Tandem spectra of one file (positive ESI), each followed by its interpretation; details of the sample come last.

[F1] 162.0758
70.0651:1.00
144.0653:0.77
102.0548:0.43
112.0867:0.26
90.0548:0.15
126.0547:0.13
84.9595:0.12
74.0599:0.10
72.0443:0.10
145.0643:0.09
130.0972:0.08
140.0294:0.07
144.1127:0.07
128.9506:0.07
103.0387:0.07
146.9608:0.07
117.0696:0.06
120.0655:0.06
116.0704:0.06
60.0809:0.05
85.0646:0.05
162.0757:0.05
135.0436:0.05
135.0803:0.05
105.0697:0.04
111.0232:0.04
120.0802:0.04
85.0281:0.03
Likely formula C6H11NO4 ([M+H]+, ion C6H12NO4+). Retention time: 20 s.
Assigned peaks: m/z 162.0757 precursor | m/z 144.0653 C6H10NO3+ loss of H2O | m/z 126.0547 C6H8NO2+ loss of 2 H2O | m/z 120.0655 C4H10NO3+ loss of C2H2O | m/z 116.0704 C5H10NO2+ loss of CH2O2 | m/z 103.0387 C4H7O3+ loss of C2H5NO | m/z 102.0548 C4H8NO2+ loss of C2H4O2 | m/z 90.0548 C3H8NO2+ loss of C3H4O2 | m/z 85.0646 C5H9O+ loss of CH3NO3 | m/z 74.0599 C3H8NO+ loss of C3H4O3 | m/z 72.0443 C3H6NO+ loss of C3H6O3 | m/z 70.0651 C4H8N+ loss of C2H4O4 | m/z 60.0809 C3H10N+ loss of C3H2O4

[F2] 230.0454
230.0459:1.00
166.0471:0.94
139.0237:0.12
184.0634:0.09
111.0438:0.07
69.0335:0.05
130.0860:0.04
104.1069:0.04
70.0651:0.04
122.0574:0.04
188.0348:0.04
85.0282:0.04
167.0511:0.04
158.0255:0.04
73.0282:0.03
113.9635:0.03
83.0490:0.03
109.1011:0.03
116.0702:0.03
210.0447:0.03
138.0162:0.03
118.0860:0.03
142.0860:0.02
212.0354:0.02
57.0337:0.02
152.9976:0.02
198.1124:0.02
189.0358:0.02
Likely formula C7H13NO4S ([M+Na]+, ion C7H13NNaO4S+). Likely class: Carboxylic acids and derivatives. Retention time: 18 s.
Ranked candidates for C7H13NO4S [M+Na]+: N-Acetylmethionine sulfoxide, CC(=O)NC(CCS(C)=O)C(=O)O 0.29 | none of these 0.71
Assigned peaks: m/z 230.0459 precursor | m/z 166.0471 C6H9NNaO3+ loss of CH4OS | m/z 130.0860 C6H12NO2+ loss of CHNaO2S | m/z 122.0574 C5H9NNaO+ loss of C2H4O3S | m/z 111.0438 C6H7O2+ loss of CH6NNaO2S | m/z 70.0651 C4H8N+ loss of C3H5NaO4S | m/z 69.0335 C4H5O+ loss of C3H8NNaO3S

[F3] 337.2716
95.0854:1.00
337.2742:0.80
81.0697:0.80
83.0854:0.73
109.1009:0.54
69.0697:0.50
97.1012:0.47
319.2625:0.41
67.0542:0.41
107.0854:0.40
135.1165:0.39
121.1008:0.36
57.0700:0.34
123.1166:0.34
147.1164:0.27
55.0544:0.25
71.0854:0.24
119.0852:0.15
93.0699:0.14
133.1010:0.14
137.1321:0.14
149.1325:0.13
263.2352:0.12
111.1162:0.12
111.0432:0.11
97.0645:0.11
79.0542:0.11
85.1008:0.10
Composition C21H37O3+; not identified further. Retention time: 13 s.
Assigned peaks: m/z 337.2742 precursor | m/z 319.2625 C21H35O2+ loss of H2O | m/z 149.1325 C11H17+ loss of C10H20O3 | m/z 147.1164 C11H15+ loss of C10H22O3 | m/z 137.1321 C10H17+ | m/z 135.1165 C10H15+ | m/z 133.1010 C10H13+ | m/z 123.1166 C9H15+ | m/z 121.1008 C9H13+ | m/z 119.0852 C9H11+ | m/z 111.1162 C8H15+ | m/z 111.0432 C6H7O2+ | m/z 109.1009 C8H13+ | m/z 107.0854 C8H11+ | m/z 97.1012 C7H13+ | m/z 97.0645 C6H9O+ | m/z 95.0854 C7H11+ | m/z 93.0699 C7H9+ | m/z 85.1008 C6H13+ | m/z 83.0854 C6H11+ | m/z 81.0697 C6H9+ | m/z 79.0542 C6H7+ | m/z 71.0854 C5H11+ | m/z 69.0697 C5H9+ | m/z 67.0542 C5H7+ | m/z 57.0700 C4H9+ | m/z 55.0544 C4H7+

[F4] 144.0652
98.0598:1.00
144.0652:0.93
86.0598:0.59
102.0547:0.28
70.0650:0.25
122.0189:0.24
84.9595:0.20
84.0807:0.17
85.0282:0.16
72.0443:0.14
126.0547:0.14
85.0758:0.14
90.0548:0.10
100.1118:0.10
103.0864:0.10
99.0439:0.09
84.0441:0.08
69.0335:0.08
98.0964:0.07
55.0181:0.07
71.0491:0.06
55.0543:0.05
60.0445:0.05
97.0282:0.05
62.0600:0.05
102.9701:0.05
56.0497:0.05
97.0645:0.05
Composition C6H10NO3+; not identified further. Retention time: 20 s.
Assigned peaks: m/z 144.0652 precursor | m/z 126.0547 C6H8NO2+ loss of H2O | m/z 102.0547 C4H8NO2+ loss of C2H2O | m/z 99.0439 C5H7O2+ loss of CH3NO | m/z 98.0598 C5H8NO+ loss of CH2O2 | m/z 97.0282 C5H5O2+ loss of CH5NO | m/z 90.0548 C3H8NO2+ loss of C3H2O | m/z 86.0598 C4H8NO+ loss of C2H2O2 | m/z 85.0282 C4H5O2+ loss of C2H5NO | m/z 84.0441 C4H6NO+ loss of C2H4O2 | m/z 72.0443 C3H6NO+ loss of C3H4O2 | m/z 71.0491 C4H7O+ loss of C2H3NO2 | m/z 70.0650 C4H8N+ loss of C2H2O3 | m/z 69.0335 C4H5O+ loss of C2H5NO2 | m/z 62.0600 C2H8NO+ loss of C4H2O2 | m/z 60.0445 C2H6NO+ loss of C4H4O2 | m/z 56.0497 C3H6N+ loss of C3H4O3 | m/z 55.0543 C4H7+ loss of C2H3NO3 | m/z 55.0181 C3H3O+ loss of C3H7NO2

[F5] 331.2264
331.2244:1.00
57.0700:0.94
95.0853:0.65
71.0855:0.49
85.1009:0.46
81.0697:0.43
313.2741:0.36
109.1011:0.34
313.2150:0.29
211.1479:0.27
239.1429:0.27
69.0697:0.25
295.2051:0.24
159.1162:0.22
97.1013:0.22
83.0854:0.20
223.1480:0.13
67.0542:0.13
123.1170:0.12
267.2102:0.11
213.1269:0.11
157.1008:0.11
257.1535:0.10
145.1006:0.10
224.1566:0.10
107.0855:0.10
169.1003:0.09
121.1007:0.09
Composition C21H31O3+; not identified further. Retention time: 12 s.
Assigned peaks: m/z 331.2244 precursor | m/z 313.2150 C21H29O2+ loss of H2O | m/z 295.2051 C21H27O+ loss of 2 H2O | m/z 267.2102 C20H27+ loss of CH2O2 + H2O | m/z 257.1535 C17H21O2+ loss of C4H10O | m/z 213.1269 C15H17O+ loss of C6H14O2 | m/z 211.1479 C16H19+ loss of C5H12O3 | m/z 169.1003 C13H13+ loss of C8H18O3 | m/z 159.1162 C12H15+ loss of C9H16O3 | m/z 157.1008 C12H13+ loss of C9H18O3 | m/z 145.1006 C11H13+ loss of C10H18O3 | m/z 123.1170 C9H15+ | m/z 121.1007 C9H13+ | m/z 109.1011 C8H13+ | m/z 107.0855 C8H11+ | m/z 97.1013 C7H13+ | m/z 95.0853 C7H11+ | m/z 85.1009 C6H13+ | m/z 83.0854 C6H11+ | m/z 81.0697 C6H9+ | m/z 71.0855 C5H11+ | m/z 69.0697 C5H9+ | m/z 67.0542 C5H7+ | m/z 57.0700 C4H9+

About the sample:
Organism or sample type: Alternaria
Instrument: Q Exactive
Method: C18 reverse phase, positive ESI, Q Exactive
Time: 3 weeks
Extract: ethyl acetate
Material: fungal culture extract
Data set: Chemical and Genetic Fungal Diversity
